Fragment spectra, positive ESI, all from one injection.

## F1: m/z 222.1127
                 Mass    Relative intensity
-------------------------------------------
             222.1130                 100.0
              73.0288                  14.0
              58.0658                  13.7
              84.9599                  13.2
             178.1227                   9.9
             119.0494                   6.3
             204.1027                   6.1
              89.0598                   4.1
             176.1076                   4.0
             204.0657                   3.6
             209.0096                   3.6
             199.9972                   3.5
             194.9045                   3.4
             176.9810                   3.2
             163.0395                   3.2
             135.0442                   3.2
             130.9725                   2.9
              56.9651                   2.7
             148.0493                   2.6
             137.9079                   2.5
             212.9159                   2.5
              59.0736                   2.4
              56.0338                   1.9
Composition C12H16NO3+; not identified further. Eluted at 0.8 min.
Peak formulas, by exact mass: m/z 58.0658 C3H8N+; m/z 73.0288 C3H5O2+; m/z 119.0494 C8H7O+; m/z 135.0442 C8H7O2+; m/z 163.0395 C9H7O3+; m/z 176.1076 C11H14NO+; m/z 178.1227 C11H16NO+; m/z 204.1027 C12H14NO2+; m/z 222.1130 C12H16NO3+ precursor

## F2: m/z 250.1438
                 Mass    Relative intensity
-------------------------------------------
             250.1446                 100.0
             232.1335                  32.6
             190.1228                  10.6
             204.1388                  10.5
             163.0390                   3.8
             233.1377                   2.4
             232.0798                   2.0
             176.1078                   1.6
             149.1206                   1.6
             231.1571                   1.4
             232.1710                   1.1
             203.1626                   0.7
Composition C14H20NO3+; not identified further. Eluted at 1.9 min.
Peak formulas, by exact mass: m/z 163.0390 C9H7O3+; m/z 176.1078 C11H14NO+; m/z 190.1228 C12H16NO+; m/z 204.1388 C13H18NO+; m/z 232.1335 C14H18NO2+; m/z 250.1446 C14H20NO3+ precursor

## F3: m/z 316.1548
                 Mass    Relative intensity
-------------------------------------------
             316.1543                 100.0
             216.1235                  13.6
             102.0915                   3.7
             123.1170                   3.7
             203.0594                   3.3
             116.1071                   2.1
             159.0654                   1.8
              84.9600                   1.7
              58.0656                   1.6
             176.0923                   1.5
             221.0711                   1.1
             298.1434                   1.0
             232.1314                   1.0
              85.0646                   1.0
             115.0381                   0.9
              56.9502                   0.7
Composition C18H22NO4+; not identified further. Eluted at 1.1 min.
Peak formulas, by exact mass: m/z 58.0656 C3H8N+; m/z 85.0646 C5H9O+; m/z 102.0915 C5H12NO+; m/z 115.0381 C5H7O3+; m/z 116.1071 C6H14NO+; m/z 123.1170 C9H15+; m/z 159.0654 C7H11O4+; m/z 176.0923 C7H14NO4+; m/z 216.1235 C10H18NO4+; m/z 298.1434 C18H20NO3+; m/z 316.1543 C18H22NO4+ precursor

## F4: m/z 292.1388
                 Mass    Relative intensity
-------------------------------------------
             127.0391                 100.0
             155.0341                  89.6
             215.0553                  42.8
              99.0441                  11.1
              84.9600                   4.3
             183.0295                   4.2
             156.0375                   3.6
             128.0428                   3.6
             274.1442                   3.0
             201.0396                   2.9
Likely formula C12H18O7 ([M+NH4]+, ion C12H22NO7+). Eluted at 1.3 min.
Peak formulas, by exact mass: m/z 99.0441 C5H7O2+; m/z 127.0391 C6H7O3+; m/z 155.0341 C7H7O4+; m/z 215.0553 C9H11O6+

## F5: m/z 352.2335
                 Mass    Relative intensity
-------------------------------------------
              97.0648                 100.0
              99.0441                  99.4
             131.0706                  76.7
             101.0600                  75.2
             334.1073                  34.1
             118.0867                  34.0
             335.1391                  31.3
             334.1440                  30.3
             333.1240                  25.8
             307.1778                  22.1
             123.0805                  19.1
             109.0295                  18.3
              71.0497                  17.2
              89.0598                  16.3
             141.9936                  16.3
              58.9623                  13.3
Composition C16H34NO7+; not identified further. Eluted at 1.8 min.
Peak formulas, by exact mass: m/z 71.0497 C4H7O+; m/z 89.0598 C4H9O2+; m/z 97.0648 C6H9O+; m/z 99.0441 C5H7O2+; m/z 101.0600 C5H9O2+; m/z 109.0295 C6H5O2+; m/z 123.0805 C8H11O+; m/z 131.0706 C6H11O3+

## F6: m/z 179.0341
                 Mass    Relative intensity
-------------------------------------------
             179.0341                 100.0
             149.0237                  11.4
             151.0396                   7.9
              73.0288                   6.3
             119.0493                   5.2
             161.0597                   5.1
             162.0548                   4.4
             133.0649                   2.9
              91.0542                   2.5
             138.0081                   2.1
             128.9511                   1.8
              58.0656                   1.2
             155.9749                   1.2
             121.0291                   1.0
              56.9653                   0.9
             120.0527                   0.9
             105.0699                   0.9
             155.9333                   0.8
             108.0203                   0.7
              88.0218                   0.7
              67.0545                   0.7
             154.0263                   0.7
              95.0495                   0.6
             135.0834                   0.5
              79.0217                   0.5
Composition C9H7O4+; not identified further. Eluted at 1.6 min.
Peak formulas, by exact mass: m/z 91.0542 C7H7+; m/z 95.0495 C6H7O+; m/z 121.0291 C7H5O2+; m/z 149.0237 C8H5O3+; m/z 151.0396 C8H7O3+; m/z 179.0341 C9H7O4+ precursor

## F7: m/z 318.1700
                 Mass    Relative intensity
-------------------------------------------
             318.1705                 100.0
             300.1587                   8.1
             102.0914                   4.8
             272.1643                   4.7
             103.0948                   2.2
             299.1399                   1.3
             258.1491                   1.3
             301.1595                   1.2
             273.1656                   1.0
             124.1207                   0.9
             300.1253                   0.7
Composition C18H24NO4+; not identified further. Eluted at 1.8 min.
Peak formulas, by exact mass: m/z 102.0914 C5H12NO+; m/z 258.1491 C16H20NO2+; m/z 272.1643 C17H22NO2+; m/z 300.1587 C18H22NO3+; m/z 318.1705 C18H24NO4+ precursor

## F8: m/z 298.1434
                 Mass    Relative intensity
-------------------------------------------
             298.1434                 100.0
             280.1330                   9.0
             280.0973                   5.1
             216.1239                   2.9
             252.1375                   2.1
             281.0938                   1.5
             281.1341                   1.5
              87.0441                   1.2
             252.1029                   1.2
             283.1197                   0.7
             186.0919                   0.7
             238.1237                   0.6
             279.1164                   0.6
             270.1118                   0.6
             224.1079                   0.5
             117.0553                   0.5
Composition C18H20NO3+; not identified further. Eluted at 1.9 min.
Peak formulas, by exact mass: m/z 87.0441 C4H7O2+; m/z 117.0553 C5H9O3+; m/z 186.0919 C12H12NO+; m/z 224.1079 C15H14NO+; m/z 238.1237 C16H16NO+; m/z 252.1029 C16H14NO2+; m/z 252.1375 C17H18NO+; m/z 270.1118 C16H16NO3+; m/z 280.1330 C18H18NO2+; m/z 298.1434 C18H20NO3+ precursor
Candidates for C18H19NO3 [M+H]+, with the chance of each: 13% Spindomycin A, CC1C(O)C(=O)C2=C(CCC2)C12C(=O)N(C)c1ccccc12; 7% Cc1ccc2c3c1OC1C(=O)C=CC4(O)C(C2)N(C)CCC314; 80% something else

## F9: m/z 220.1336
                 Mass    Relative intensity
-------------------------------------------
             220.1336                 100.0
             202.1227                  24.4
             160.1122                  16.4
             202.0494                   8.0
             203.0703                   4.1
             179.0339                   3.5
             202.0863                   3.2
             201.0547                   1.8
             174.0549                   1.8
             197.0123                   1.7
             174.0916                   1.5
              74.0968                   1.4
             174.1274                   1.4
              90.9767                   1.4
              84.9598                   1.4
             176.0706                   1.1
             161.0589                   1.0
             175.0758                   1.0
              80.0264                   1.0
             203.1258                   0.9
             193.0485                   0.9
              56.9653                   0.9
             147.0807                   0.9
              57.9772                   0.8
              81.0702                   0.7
Composition C13H18NO2+; not identified further. Eluted at 1.9 min.
Peak formulas, by exact mass: m/z 74.0968 C4H12N+; m/z 160.1122 C11H14N+; m/z 161.0589 C10H9O2+; m/z 174.0916 C11H12NO+; m/z 174.1274 C12H16N+; m/z 175.0758 C11H11O2+; m/z 176.0706 C10H10NO2+; m/z 202.1227 C13H16NO+; m/z 220.1336 C13H18NO2+ precursor

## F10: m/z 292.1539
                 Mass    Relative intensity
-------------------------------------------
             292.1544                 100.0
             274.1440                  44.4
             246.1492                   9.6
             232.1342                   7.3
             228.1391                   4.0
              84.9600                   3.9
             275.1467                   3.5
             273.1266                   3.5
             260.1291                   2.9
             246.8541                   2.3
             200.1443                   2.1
Likely formula C16H21NO4 ([M+H]+, ion C16H22NO4+). Eluted at 1.8 min.
Peak formulas, by exact mass: m/z 200.1443 C14H18N+; m/z 228.1391 C15H18NO+; m/z 232.1342 C14H18NO2+; m/z 246.1492 C15H20NO2+; m/z 260.1291 C15H18NO3+; m/z 274.1440 C16H20NO3+; m/z 292.1544 C16H22NO4+ precursor
Candidates for C16H21NO4 [M+H]+, with the chance of each: 10% O=C1CC2CC3C(=O)C4(O)N5CCCC13C4(C2)C(O)CC5; 4% O=C1C=C2C(O)(CCCN3CCC4=CCC(O)CC423)CO1; 86% something else

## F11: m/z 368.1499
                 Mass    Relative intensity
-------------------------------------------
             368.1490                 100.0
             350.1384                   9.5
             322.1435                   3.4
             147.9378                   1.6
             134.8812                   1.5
Composition C21H22NO5+; not identified further. Eluted at 1.9 min.
Peak formulas, by exact mass: m/z 322.1435 C20H20NO3+; m/z 350.1384 C21H20NO4+; m/z 368.1490 C21H22NO5+ precursor

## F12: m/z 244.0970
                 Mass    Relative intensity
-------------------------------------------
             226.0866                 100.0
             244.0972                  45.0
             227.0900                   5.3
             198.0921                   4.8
Likely formula C14H13NO3 ([M+H]+, ion C14H14NO3+). Eluted at 1.4 min.
Peak formulas, by exact mass: m/z 198.0921 C13H12NO+; m/z 226.0866 C14H12NO2+; m/z 244.0972 C14H14NO3+ precursor
Candidates for C14H13NO3 [M+H]+, with the chance of each: 5% 2-(3-hydroxy-2-methylanilino)benzoic acid, Cc1c(O)cccc1Nc1ccccc1C(=O)O; 5% 2-(4-methoxyanilino)benzoic acid, COc1ccc(Nc2ccccc2C(=O)O)cc1; 3% 2-(3-methoxyanilino)benzoic acid, COc1cccc(Nc2ccccc2C(=O)O)c1; 87% something else

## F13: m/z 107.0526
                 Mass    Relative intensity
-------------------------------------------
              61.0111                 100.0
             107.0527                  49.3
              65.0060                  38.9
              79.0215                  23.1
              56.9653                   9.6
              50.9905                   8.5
Likely formula C4H10OS ([M+H]+, ion C4H11OS+). Eluted at 0.5 min.
Peak formulas, by exact mass: m/z 50.9905 H3OS+; m/z 61.0111 C2H5S+; m/z 65.0060 CH5OS+; m/z 79.0215 C2H7OS+; m/z 107.0527 C4H11OS+ precursor
Candidates for C4H10OS [M+H]+, with the chance of each: 31% Diethyl sulfoxide, CCS(=O)CC; 4% C=[SH](=O)CCC; 65% something else

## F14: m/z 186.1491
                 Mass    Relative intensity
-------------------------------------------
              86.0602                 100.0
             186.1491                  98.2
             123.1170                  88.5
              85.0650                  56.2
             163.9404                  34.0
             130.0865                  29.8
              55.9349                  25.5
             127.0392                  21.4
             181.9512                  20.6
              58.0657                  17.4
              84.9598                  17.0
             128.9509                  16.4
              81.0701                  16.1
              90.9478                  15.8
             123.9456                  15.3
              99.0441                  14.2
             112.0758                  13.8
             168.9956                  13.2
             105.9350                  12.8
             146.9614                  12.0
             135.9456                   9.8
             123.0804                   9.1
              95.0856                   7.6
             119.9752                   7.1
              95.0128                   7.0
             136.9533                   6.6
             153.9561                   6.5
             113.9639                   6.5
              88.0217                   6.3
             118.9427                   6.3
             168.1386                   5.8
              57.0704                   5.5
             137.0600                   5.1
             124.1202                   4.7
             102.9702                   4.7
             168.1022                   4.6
Composition C10H20NO2+; not identified further. Eluted at 1.7 min.
Peak formulas, by exact mass: m/z 57.0704 C4H9+; m/z 58.0657 C3H8N+; m/z 81.0701 C6H9+; m/z 85.0650 C5H9O+; m/z 86.0602 C4H8NO+; m/z 95.0856 C7H11+; m/z 99.0441 C5H7O2+; m/z 112.0758 C6H10NO+; m/z 123.0804 C8H11O+; m/z 123.1170 C9H15+; m/z 130.0865 C6H12NO2+; m/z 168.1386 C10H18NO+; m/z 186.1491 C10H20NO2+ precursor

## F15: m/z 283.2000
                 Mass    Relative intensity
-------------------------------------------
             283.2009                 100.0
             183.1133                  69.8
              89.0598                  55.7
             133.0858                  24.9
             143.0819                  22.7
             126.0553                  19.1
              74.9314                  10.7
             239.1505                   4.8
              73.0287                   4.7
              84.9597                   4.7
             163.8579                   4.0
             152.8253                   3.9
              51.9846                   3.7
Likely formula C15H26N2O3 ([M+H]+, ion C15H27N2O3+). Eluted at 0.5 min.
Peak formulas, by exact mass: m/z 73.0287 C3H5O2+; m/z 126.0553 C6H8NO2+; m/z 143.0819 C6H11N2O2+; m/z 183.1133 C9H15N2O2+; m/z 283.2009 C15H27N2O3+ precursor
Candidates for C15H26N2O3 [M+H]+, with the chance of each: 14% CC1(C)CC(O)CC(C)(C)N1CCN1C(=O)CCC1=O (in silico); 86% something else

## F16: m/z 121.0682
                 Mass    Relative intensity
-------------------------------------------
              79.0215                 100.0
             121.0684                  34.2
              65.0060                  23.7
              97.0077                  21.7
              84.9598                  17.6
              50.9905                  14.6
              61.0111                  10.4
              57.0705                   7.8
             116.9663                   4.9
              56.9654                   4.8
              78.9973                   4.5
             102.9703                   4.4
Likely formula C5H12OS ([M+H]+, ion C5H13OS+). Eluted at 1.0 min.
Peak formulas, by exact mass: m/z 50.9905 H3OS+; m/z 57.0705 C4H9+; m/z 61.0111 C2H5S+; m/z 65.0060 CH5OS+; m/z 79.0215 C2H7OS+; m/z 121.0684 C5H13OS+ precursor

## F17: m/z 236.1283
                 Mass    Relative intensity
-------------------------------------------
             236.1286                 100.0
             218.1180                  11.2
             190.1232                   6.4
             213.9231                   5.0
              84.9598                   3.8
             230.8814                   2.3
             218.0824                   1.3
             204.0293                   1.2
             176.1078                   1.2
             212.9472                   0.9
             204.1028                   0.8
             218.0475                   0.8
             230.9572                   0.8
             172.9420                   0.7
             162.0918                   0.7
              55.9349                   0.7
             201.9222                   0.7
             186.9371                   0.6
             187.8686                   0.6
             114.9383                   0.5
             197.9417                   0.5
Composition C13H18NO3+; not identified further. Eluted at 1.5 min.
Peak formulas, by exact mass: m/z 162.0918 C10H12NO+; m/z 176.1078 C11H14NO+; m/z 190.1232 C12H16NO+; m/z 204.1028 C12H14NO2+; m/z 218.1180 C13H16NO2+; m/z 236.1286 C13H18NO3+ precursor

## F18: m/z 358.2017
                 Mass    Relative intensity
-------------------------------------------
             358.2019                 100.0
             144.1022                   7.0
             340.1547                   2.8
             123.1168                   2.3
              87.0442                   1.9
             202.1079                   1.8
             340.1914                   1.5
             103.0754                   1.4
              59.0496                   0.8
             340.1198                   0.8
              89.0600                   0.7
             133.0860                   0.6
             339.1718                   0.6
Composition C21H28NO4+; not identified further. Eluted at 1.9 min.
Peak formulas, by exact mass: m/z 59.0496 C3H7O+; m/z 87.0442 C4H7O2+; m/z 103.0754 C5H11O2+; m/z 123.1168 C9H15+; m/z 144.1022 C7H14NO2+; m/z 202.1079 C9H16NO4+; m/z 340.1914 C21H26NO3+; m/z 358.2019 C21H28NO4+ precursor

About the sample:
Source given for the study: environmental samples
Instrument: Q Exactive
Preparation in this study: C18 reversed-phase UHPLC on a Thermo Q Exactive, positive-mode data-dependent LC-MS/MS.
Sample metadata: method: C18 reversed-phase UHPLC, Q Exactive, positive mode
Title: EMP 500 Metabolomics
